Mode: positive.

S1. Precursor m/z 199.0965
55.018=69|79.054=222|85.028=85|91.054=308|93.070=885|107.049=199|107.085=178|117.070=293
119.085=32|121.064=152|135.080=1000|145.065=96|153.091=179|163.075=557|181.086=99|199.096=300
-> Composition C10H15O4+; not identified further. (p = 1.00). tR 212 s.
Annotated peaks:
55.018: C3H3O+ (C7H12O3 lost)
79.054: C6H7+ (C4H8O4 lost)
85.028: C4H5O2+ (C6H10O2 lost)
91.054: C7H7+ (C3H8O4 lost)
93.070: C7H9+ (C3H6O4 lost)
107.049: C7H7O+ (C3H8O3 lost)
107.085: C8H11+ (C2H4O4 lost)
117.070: C9H9+ (CH6O4 lost)
121.064: C8H9O+ (C2H6O3 lost)
135.080: C9H11O+ (CH2O2 + H2O lost)
145.065: C10H9O+ (3 H2O lost)
153.091: C9H13O2+ (CH2O2 lost)
163.075: C10H11O2+ (2 H2O lost)
181.086: C10H13O3+ (H2O lost)
199.096: precursor

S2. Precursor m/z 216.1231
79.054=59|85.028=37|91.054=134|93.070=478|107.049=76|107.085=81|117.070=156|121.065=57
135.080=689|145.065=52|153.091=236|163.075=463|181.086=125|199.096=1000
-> Composition C10H18NO4+; not identified further. (p = 1.00). tR 213 s.
Annotated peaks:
79.054: C6H7+ (C4H11NO4 lost)
91.054: C7H7+ (C3H11NO4 lost)
93.070: C7H9+ (C3H9NO4 lost)
107.049: C7H7O+ (C3H11NO3 lost)
107.085: C8H11+ (C2H7NO4 lost)
117.070: C9H9+ (CH9NO4 lost)
121.065: C8H9O+ (C2H9NO3 lost)
135.080: C9H11O+ (CH7NO3 lost)
145.065: C10H9O+ (H9NO3 lost)
153.091: C9H13O2+ (CH5NO2 lost)
163.075: C10H11O2+ (2 H2O + NH3 lost)
181.086: C10H13O3+ (H2O + NH3 lost)
199.096: C10H15O4+ (NH3 lost)

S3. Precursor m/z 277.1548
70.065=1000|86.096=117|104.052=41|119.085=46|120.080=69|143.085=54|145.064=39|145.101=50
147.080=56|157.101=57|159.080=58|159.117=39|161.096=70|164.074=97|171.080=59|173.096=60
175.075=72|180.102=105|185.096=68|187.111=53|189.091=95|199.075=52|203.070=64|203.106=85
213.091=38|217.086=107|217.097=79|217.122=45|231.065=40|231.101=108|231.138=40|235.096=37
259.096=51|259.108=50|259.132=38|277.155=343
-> Composition C15H21N2O3+; not identified further. Class: Carboxylic acids and derivatives. (p = 0.98). tR 224 s.
Annotated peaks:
70.065: C4H8N+
86.096: C5H12N+ (C10H9NO3 lost)
119.085: C9H11+ (C6H10N2O3 lost)
120.080: C8H10N+ (C7H11NO3 lost)
143.085: C11H11+ (C4H10N2O3 lost)
145.101: C11H13+ (C4H8N2O3 lost)
147.080: C10H11O+ (C5H10N2O2 lost)
157.101: C12H13+ (C3H8N2O3 lost)
159.080: C11H11O+ (C4H10N2O2 lost)
161.096: C11H13O+ (C4H8N2O2 lost)
171.080: C12H11O+ (C3H10N2O2 lost)
173.096: C12H13O+ (C3H8N2O2 lost)
175.075: C11H11O2+ (C4H10N2O lost)
180.102: C10H14NO2+ (C5H7NO lost)
185.096: C13H13O+ (C2H8N2O2 lost)
187.111: C13H15O+ (C2H6N2O2 lost)
189.091: C12H13O2+ (C3H8N2O lost)
199.075: C13H11O2+ (C2H10N2O lost)
203.070: C12H11O3+ (C3H10N2 lost)
203.106: C13H15O2+ (C2H6N2O lost)
217.086: C13H13O3+ (C2H8N2 lost)
217.097: C12H13N2O2+ (C3H8O lost)
217.122: C14H17O2+ (CH4N2O lost)
231.101: C14H15O3+ (CH6N2 lost)
277.155: precursor

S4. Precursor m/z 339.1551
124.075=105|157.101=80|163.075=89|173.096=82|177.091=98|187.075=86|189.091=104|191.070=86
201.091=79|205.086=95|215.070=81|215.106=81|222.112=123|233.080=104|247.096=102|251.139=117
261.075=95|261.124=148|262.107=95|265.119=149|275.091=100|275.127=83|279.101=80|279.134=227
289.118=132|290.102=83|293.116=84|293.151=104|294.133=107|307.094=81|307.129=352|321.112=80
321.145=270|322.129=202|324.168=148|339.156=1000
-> Composition C16H23N2O6+; not identified further. (p = 0.99). tR 217 s.
Annotated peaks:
124.075: C7H10NO+
157.101: C12H13+ (C4H10N2O6 lost)
163.075: C10H11O2+ (C6H12N2O4 lost)
173.096: C12H13O+ (C4H10N2O5 lost)
177.091: C11H13O2+ (C5H10N2O4 lost)
187.075: C12H11O2+ (C4H12N2O4 lost)
189.091: C12H13O2+ (C4H10N2O4 lost)
191.070: C11H11O3+ (C5H12N2O3 lost)
201.091: C13H13O2+ (C3H10N2O4 lost)
205.086: C12H13O3+ (C4H10N2O3 lost)
215.070: C13H11O3+ (C3H12N2O3 lost)
215.106: C14H15O2+ (C2H8N2O4 lost)
222.112: C12H16NO3+ (C4H7NO3 lost)
233.080: C13H13O4+ (C3H10N2O2 lost)
247.096: C14H15O4+ (C2H8N2O2 lost)
251.139: C13H19N2O3+ (C3H4O3 lost)
261.075: C14H13O5+ (C2H10N2O lost)
261.124: C14H17N2O3+ (C2H6O3 lost)
262.107: C14H16NO4+ (C2H7NO2 lost)
275.091: C15H15O5+ (CH8N2O lost)
279.134: C14H19N2O4+ (C2H4O2 lost)
289.118: C15H17N2O4+ (CH6O2 lost)
290.102: C15H16NO5+ (CH7NO lost)
294.133: C15H20NO5+ (CH3NO lost)
307.129: C15H19N2O5+ (CH4O lost)
321.145: C16H21N2O5+ (H2O lost)
322.129: C16H20NO6+ (NH3 lost)
339.156: precursor

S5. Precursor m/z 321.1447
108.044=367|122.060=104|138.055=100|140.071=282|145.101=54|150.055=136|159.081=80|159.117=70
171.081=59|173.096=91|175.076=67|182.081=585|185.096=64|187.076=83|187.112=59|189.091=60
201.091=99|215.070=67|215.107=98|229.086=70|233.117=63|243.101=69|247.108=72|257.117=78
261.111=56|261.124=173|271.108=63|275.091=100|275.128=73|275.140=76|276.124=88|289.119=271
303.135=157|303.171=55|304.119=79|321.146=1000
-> Composition C16H21N2O5+; not identified further. (p = 0.97). tR 219 s.
Annotated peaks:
108.044: C6H6NO+
122.060: C7H8NO+ (C9H13NO4 lost)
138.055: C7H8NO2+ (C9H13NO3 lost)
140.071: C7H10NO2+ (C9H11NO3 lost)
145.101: C11H13+ (C5H8N2O5 lost)
150.055: C8H8NO2+ (C8H13NO3 lost)
159.081: C11H11O+ (C5H10N2O4 lost)
159.117: C12H15+ (C4H6N2O5 lost)
171.081: C12H11O+ (C4H10N2O4 lost)
173.096: C12H13O+ (C4H8N2O4 lost)
175.076: C11H11O2+ (C5H10N2O3 lost)
182.081: C9H12NO3+ (C7H9NO2 lost)
185.096: C13H13O+ (C3H8N2O4 lost)
187.076: C12H11O2+ (C4H10N2O3 lost)
187.112: C13H15O+ (C3H6N2O4 lost)
189.091: C12H13O2+ (C4H8N2O3 lost)
201.091: C13H13O2+ (C3H8N2O3 lost)
215.070: C13H11O3+ (C3H10N2O2 lost)
215.107: C14H15O2+ (C2H6N2O3 lost)
229.086: C14H13O3+ (C2H8N2O2 lost)
233.117: C14H17O3+ (C2H4N2O2 lost)
243.101: C15H15O3+ (CH6N2O2 lost)
261.111: C15H17O4+ (CH4N2O lost)
275.091: C15H15O5+ (CH6N2 lost)
321.146: precursor

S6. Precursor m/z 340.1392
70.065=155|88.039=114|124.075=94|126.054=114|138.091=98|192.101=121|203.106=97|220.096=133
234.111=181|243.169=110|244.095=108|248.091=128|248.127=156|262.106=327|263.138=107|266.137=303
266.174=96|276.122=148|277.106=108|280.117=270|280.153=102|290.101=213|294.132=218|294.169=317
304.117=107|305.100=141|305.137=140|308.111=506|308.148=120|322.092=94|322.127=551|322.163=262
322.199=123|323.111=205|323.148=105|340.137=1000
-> Composition C16H22NO7+; not identified further. (p = 0.99). tR 223 s.
Annotated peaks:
70.065: C4H8N+
88.039: C3H6NO2+
124.075: C7H10NO+
126.054: C6H8NO2+
138.091: C8H12NO+
192.101: C11H14NO2+ (C5H8O5 lost)
203.106: C13H15O2+ (C3H7NO5 lost)
220.096: C12H14NO3+ (C4H8O4 lost)
234.111: C13H16NO3+ (C3H6O4 lost)
248.091: C13H14NO4+ (C3H8O3 lost)
248.127: C14H18NO3+ (C2H4O4 lost)
262.106: C14H16NO4+ (C2H6O3 lost)
266.137: C14H20NO4+ (C2H2O3 lost)
276.122: C15H18NO4+ (CH2O2 + H2O lost)
277.106: C15H17O5+ (CH5NO2 lost)
280.117: C14H18NO5+ (C2H4O2 lost)
290.101: C15H16NO5+ (CH6O2 lost)
294.132: C15H20NO5+ (CH2O2 lost)
304.117: C16H18NO5+ (2 H2O lost)
308.111: C15H18NO6+ (CH4O lost)
322.127: C16H20NO6+ (H2O lost)
323.111: C16H19O7+ (NH3 lost)
340.137: precursor

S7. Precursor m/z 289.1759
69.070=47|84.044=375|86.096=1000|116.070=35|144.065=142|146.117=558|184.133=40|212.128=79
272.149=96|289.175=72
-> C13H25N2O5+; most likely C13H24N2O5 as [M+H]+. No structure assigned. Class: Carboxylic acids and derivatives. (p = 1.00). tR 222 s.
Annotated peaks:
69.070: C5H9+
84.044: C4H6NO+
86.096: C5H12N+
144.065: C6H10NO3+ (C7H15NO2 lost)
146.117: C7H16NO2+ (C6H9NO3 lost)
212.128: C11H18NO3+ (C2H7NO2 lost)
272.149: C13H22NO5+ (NH3 lost)
289.175: precursor
Structure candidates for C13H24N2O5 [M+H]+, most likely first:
COC(=O)C(N)CCC(=O)NC(CC(C)C)C(=O)OC (in silico): 13%
not listed: 87%

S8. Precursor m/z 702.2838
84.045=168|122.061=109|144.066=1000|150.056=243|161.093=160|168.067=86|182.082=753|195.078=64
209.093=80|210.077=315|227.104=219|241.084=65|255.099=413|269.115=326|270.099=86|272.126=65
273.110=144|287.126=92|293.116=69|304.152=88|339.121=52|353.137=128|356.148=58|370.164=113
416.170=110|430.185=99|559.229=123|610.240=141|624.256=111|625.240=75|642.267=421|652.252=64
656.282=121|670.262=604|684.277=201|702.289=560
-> Not annotated. tR 216 s.

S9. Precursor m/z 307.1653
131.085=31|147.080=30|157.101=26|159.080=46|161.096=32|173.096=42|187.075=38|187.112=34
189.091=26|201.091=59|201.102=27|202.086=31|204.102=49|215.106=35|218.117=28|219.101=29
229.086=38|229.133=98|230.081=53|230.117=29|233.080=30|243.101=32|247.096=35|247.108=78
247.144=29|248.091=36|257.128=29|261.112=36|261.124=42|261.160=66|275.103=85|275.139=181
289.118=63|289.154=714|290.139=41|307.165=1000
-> C16H23N2O4+; most likely C16H22N2O4 as [M+H]+. No structure assigned. (p = 0.73). tR 215 s.
Annotated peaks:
131.085: C10H11+ (C6H12N2O4 lost)
147.080: C10H11O+ (C6H12N2O3 lost)
159.080: C11H11O+ (C5H12N2O3 lost)
161.096: C11H13O+ (C5H10N2O3 lost)
173.096: C12H13O+ (C4H10N2O3 lost)
187.075: C12H11O2+ (C4H12N2O2 lost)
187.112: C13H15O+ (C3H8N2O3 lost)
201.091: C13H13O2+ (C3H10N2O2 lost)
202.086: C12H12NO2+ (C4H11NO2 lost)
204.102: C12H14NO2+ (C4H9NO2 lost)
215.106: C14H15O2+ (C2H8N2O2 lost)
219.101: C13H15O3+ (C3H8N2O lost)
229.086: C14H13O3+ (C2H10N2O lost)
229.133: C14H17N2O+ (C2H6O3 lost)
230.081: C13H12NO3+ (C3H11NO lost)
230.117: C14H16NO2+ (C2H7NO2 lost)
233.080: C13H13O4+ (C3H10N2 lost)
243.101: C15H15O3+ (CH8N2O lost)
247.096: C14H15O4+ (C2H8N2 lost)
247.108: C13H15N2O3+ (C3H8O lost)
247.144: C14H19N2O2+ (C2H4O2 lost)
248.091: C13H14NO4+ (C3H9N lost)
257.128: C15H17N2O2+ (CH6O2 lost)
261.112: C15H17O4+ (CH6N2 lost)
261.160: C15H21N2O2+ (CH2O2 lost)
275.139: C15H19N2O3+ (CH4O lost)
289.154: C16H21N2O3+ (H2O lost)
290.139: C16H20NO4+ (NH3 lost)
307.165: precursor

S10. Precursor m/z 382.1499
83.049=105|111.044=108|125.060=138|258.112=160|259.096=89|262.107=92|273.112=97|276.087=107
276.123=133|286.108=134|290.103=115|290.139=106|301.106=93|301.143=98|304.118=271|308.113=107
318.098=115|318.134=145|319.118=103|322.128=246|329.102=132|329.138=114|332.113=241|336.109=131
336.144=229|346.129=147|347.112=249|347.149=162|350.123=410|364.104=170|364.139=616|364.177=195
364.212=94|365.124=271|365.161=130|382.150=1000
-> Composition C18H24NO8+; not identified further. (p = 0.97). tR 222 s.
Annotated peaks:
83.049: C5H7O+
111.044: C6H7O2+
125.060: C7H9O2+
258.112: C15H16NO3+ (C3H8O5 lost)
259.096: C15H15O4+ (C3H9NO4 lost)
262.107: C14H16NO4+ (C4H8O4 lost)
273.112: C16H17O4+ (C2H7NO4 lost)
276.087: C14H14NO5+ (C4H10O3 lost)
276.123: C15H18NO4+ (C3H6O4 lost)
286.108: C16H16NO4+ (C2H8O4 lost)
301.106: C17H17O5+ (CH7NO3 lost)
304.118: C16H18NO5+ (C2H6O3 lost)
308.113: C15H18NO6+ (C3H6O2 lost)
319.118: C17H19O6+ (CH5NO2 lost)
322.128: C16H20NO6+ (C2H4O2 lost)
332.113: C17H18NO6+ (CH6O2 lost)
336.144: C17H22NO6+ (CH2O2 lost)
347.112: C18H19O7+ (H2O + NH3 lost)
350.123: C17H20NO7+ (CH4O lost)
364.139: C18H22NO7+ (H2O lost)
382.150: precursor

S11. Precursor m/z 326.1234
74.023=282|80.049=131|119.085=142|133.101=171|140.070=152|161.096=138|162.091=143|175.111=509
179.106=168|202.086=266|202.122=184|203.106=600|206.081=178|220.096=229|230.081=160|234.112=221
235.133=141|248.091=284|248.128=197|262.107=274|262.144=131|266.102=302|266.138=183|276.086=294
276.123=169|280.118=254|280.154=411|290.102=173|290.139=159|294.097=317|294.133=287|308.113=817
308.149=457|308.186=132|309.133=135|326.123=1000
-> Composition C15H20NO7+; not identified further. (p = 0.99). tR 223 s.
Annotated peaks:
74.023: C2H4NO2+
80.049: C5H6N+
119.085: C9H11+
133.101: C10H13+ (C5H7NO7 lost)
140.070: C7H10NO2+ (C8H10O5 lost)
161.096: C11H13O+ (C4H7NO6 lost)
162.091: C10H12NO+ (C5H8O6 lost)
175.111: C12H15O+ (C3H5NO6 lost)
179.106: C11H15O2+ (C4H5NO5 lost)
202.086: C12H12NO2+ (C3H8O5 lost)
202.122: C13H16NO+ (C2H4O6 lost)
203.106: C13H15O2+ (C2H5NO5 lost)
206.081: C11H12NO3+ (C4H8O4 lost)
220.096: C12H14NO3+ (C3H6O4 lost)
230.081: C13H12NO3+ (C2H8O4 lost)
234.112: C13H16NO3+ (C2H4O4 lost)
235.133: C14H19O3+ (CHNO4 lost)
248.091: C13H14NO4+ (C2H6O3 lost)
248.128: C14H18NO3+ (CH2O4 lost)
262.107: C14H16NO4+ (CH2O2 + H2O lost)
266.102: C13H16NO5+ (C2H4O2 lost)
276.086: C14H14NO5+ (CH6O2 lost)
280.118: C14H18NO5+ (CH2O2 lost)
290.102: C15H16NO5+ (2 H2O lost)
294.097: C14H16NO6+ (CH4O lost)
308.113: C15H18NO6+ (H2O lost)
326.123: precursor

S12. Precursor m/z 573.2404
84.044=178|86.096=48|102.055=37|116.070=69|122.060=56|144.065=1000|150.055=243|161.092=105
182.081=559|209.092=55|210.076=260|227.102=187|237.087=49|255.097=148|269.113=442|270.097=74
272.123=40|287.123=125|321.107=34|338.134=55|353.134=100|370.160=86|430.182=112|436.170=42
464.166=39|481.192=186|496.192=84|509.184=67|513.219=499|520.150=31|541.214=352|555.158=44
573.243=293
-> Composition C24H37N4O12+; not identified further. (p = 0.91). tR 223 s.
Annotated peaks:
84.044: C4H6NO+
86.096: C5H12N+
116.070: C5H10NO2+
122.060: C7H8NO+
144.065: C6H10NO3+
150.055: C8H8NO2+
161.092: C6H13N2O3+
182.081: C9H12NO3+
209.092: C10H13N2O3+
210.076: C10H12NO4+
227.102: C10H15N2O4+
237.087: C11H13N2O4+
255.097: C11H15N2O5+
269.113: C12H17N2O5+
270.097: C12H16NO6+
287.123: C12H19N2O6+
338.134: C15H20N3O6+
353.134: C16H21N2O7+
370.160: C16H24N3O7+
436.170: C20H26N3O8+ (C4H11NO4 lost)
481.192: C21H29N4O9+ (C3H8O3 lost)
496.192: C22H30N3O10+ (C2H7NO2 lost)
513.219: C22H33N4O10+ (C2H4O2 lost)
541.214: C23H33N4O11+ (CH4O lost)
573.243: precursor

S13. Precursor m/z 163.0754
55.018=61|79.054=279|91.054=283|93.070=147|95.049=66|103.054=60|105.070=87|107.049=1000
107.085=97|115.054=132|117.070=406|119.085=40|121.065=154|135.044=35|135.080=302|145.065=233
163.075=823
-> Composition C10H11O2+; not identified further. (p = 1.00). tR 214 s.
Annotated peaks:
55.018: C3H3O+ (C7H8O lost)
79.054: C6H7+ (C4H4O2 lost)
91.054: C7H7+ (C3H4O2 lost)
93.070: C7H9+ (C3H2O2 lost)
95.049: C6H7O+ (C4H4O lost)
103.054: C8H7+ (C2H4O2 lost)
105.070: C8H9+ (C2H2O2 lost)
107.049: C7H7O+ (C3H4O lost)
107.085: C8H11+ (C2O2 lost)
115.054: C9H7+ (CH4O2 lost)
117.070: C9H9+ (CH2O2 lost)
121.065: C8H9O+ (C2H2O lost)
135.080: C9H11O+ (CO lost)
145.065: C10H9O+ (H2O lost)
163.075: precursor

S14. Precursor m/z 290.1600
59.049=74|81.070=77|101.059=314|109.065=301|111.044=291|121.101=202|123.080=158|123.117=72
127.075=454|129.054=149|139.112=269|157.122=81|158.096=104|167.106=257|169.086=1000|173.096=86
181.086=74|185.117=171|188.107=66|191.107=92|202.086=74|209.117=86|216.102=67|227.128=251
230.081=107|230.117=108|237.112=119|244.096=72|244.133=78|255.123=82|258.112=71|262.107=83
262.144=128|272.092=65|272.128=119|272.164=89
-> Composition C13H24NO6+; not identified further. (p = 0.99). tR 213 s.
Annotated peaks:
59.049: C3H7O+
81.070: C6H9+
101.059: C5H9O2+ (C8H15NO4 lost)
109.065: C7H9O+ (C6H15NO5 lost)
111.044: C6H7O2+ (C7H17NO4 lost)
121.101: C9H13+ (C4H11NO6 lost)
123.080: C8H11O+ (C5H13NO5 lost)
123.117: C9H15+ (C4H9NO6 lost)
127.075: C7H11O2+ (C6H13NO4 lost)
129.054: C6H9O3+ (C7H15NO3 lost)
139.112: C9H15O+ (C4H9NO5 lost)
157.122: C9H17O2+ (C4H7NO4 lost)
158.096: C11H12N+ (C2H12O6 lost)
167.106: C10H15O2+ (C3H9NO4 lost)
169.086: C9H13O3+ (C4H11NO3 lost)
173.096: C12H13O+ (CH11NO5 lost)
181.086: C10H13O3+ (C3H11NO3 lost)
185.117: C10H17O3+ (C3H7NO3 lost)
188.107: C12H14NO+ (CH10O5 lost)
191.107: C12H15O2+ (CH9NO4 lost)
202.086: C12H12NO2+ (CH12O4 lost)
209.117: C12H17O3+ (CH7NO3 lost)
227.128: C12H19O4+ (CH5NO2 lost)
237.112: C13H17O4+ (2 H2O + NH3 lost)
255.123: C13H19O5+ (H2O + NH3 lost)

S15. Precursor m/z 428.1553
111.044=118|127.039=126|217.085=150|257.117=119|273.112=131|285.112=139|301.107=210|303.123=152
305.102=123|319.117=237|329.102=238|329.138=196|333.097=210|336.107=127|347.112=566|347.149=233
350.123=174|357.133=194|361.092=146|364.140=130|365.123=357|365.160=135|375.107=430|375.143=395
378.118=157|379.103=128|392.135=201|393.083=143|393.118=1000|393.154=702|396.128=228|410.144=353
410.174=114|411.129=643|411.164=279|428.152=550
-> Composition C19H26NO10+; not identified further. (p = 0.98). tR 222 s.
Annotated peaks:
111.044: C6H7O2+
127.039: C6H7O3+
217.085: C13H13O3+
257.117: C16H17O3+ (C3H9NO7 lost)
273.112: C16H17O4+ (C3H9NO6 lost)
285.112: C17H17O4+ (C2H9NO6 lost)
301.107: C17H17O5+ (C2H9NO5 lost)
305.102: C16H17O6+ (C3H9NO4 lost)
319.117: C17H19O6+ (C2H7NO4 lost)
329.102: C18H17O6+ (CH9NO4 lost)
333.097: C17H17O7+ (C2H9NO3 lost)
336.107: C16H18NO7+ (C3H8O3 lost)
347.112: C18H19O7+ (CH7NO3 lost)
350.123: C17H20NO7+ (C2H6O3 lost)
361.092: C18H17O8+ (CH9NO2 lost)
365.123: C18H21O8+ (CH5NO2 lost)
375.107: C19H19O8+ (2 H2O + NH3 lost)
378.118: C18H20NO8+ (CH6O2 lost)
393.118: C19H21O9+ (H2O + NH3 lost)
396.128: C18H22NO9+ (CH4O lost)
410.144: C19H24NO9+ (H2O lost)
411.129: C19H23O10+ (NH3 lost)
428.152: precursor

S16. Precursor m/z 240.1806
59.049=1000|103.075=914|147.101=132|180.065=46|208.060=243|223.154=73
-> Tetraglyme, COCCOCCOCCOCCOC; C10H22O5, [M+NH4]+. No standard was run. Class: Organooxygen compounds. (p = 0.91). tR 216 s.
Annotated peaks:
59.049: C3H7O+ (C7H19NO4 lost)
103.075: C5H11O2+ (*CCOCCOC)
147.101: C7H15O3+ (*CCOCCOCCOC)
223.154: C10H23O5+ (NH3 lost)
Structure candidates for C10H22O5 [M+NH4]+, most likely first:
Tetraglyme, COCCOCCOCCOCCOC: 91%
not listed: 9%

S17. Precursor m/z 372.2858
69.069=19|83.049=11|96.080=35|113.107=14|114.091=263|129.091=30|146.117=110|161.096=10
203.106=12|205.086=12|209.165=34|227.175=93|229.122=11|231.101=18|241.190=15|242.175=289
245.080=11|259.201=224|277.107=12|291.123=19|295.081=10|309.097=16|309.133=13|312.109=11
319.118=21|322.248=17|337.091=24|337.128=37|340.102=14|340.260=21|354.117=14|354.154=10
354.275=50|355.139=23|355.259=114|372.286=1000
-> C19H38N3O4+; most likely C19H37N3O4 as [M+H]+. No structure assigned. Class: Fatty Acyls. (p = 0.99). tR 216 s.
Annotated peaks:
69.069: C5H9+
96.080: C6H10N+
113.107: C6H13N2+
114.091: C6H12NO+
129.091: C7H13O2+
146.117: C7H16NO2+
209.165: C12H21N2O+ (C7H17NO3 lost)
227.175: C12H23N2O2+ (C7H15NO2 lost)
241.190: C13H25N2O2+ (C6H13NO2 lost)
242.175: C13H24NO3+ (C6H14N2O lost)
259.201: C13H27N2O3+ (C6H11NO lost)
322.248: C18H32N3O2+ (CH6O2 lost)
354.275: C19H36N3O3+ (H2O lost)
372.286: precursor
Structure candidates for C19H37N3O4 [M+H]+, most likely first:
COC(=O)CCCCCNC(=O)CCCCCNC(=O)CCCCCN (in silico): 17%
not listed: 83%

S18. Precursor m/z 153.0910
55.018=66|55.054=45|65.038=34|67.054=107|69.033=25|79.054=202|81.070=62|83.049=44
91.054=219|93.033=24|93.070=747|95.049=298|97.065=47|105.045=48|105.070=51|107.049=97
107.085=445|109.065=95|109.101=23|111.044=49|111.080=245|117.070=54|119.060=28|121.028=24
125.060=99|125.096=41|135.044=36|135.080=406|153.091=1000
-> Composition C9H13O2+; not identified further. (p = 1.00). tR 219 s.
Annotated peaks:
55.018: C3H3O+ (C6H10O lost)
55.054: C4H7+ (C5H6O2 lost)
65.038: C5H5+ (C4H8O2 lost)
67.054: C5H7+ (C4H6O2 lost)
79.054: C6H7+ (C3H6O2 lost)
81.070: C6H9+ (C3H4O2 lost)
83.049: C5H7O+ (C4H6O lost)
91.054: C7H7+ (C2H6O2 lost)
93.070: C7H9+ (C2H4O2 lost)
95.049: C6H7O+ (C3H6O lost)
97.065: C6H9O+ (C3H4O lost)
105.070: C8H9+ (CH4O2 lost)
107.049: C7H7O+ (C2H6O lost)
107.085: C8H11+ (CH2O2 lost)
109.065: C7H9O+ (C2H4O lost)
111.044: C6H7O2+ (C3H6 lost)
111.080: C7H11O+ (C2H2O lost)
117.070: C9H9+ (2 H2O lost)
125.060: C7H9O2+ (C2H4 lost)
125.096: C8H13O+ (CO lost)
135.080: C9H11O+ (H2O lost)
153.091: precursor

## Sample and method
Mass spectrometer: Orbitrap Fusion Lumos
Preparation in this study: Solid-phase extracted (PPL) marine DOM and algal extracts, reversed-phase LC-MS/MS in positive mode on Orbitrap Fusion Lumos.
Study design: Interlaboratory comparison of LC-MS analysis of marine dissolved organic matter and algal (Synechococcus) extracts. Samples are algal extract (A), marine DOM matrix (M) and mixtures of the two at different ratios, run in replicates alongside blanks and a QC mix.
This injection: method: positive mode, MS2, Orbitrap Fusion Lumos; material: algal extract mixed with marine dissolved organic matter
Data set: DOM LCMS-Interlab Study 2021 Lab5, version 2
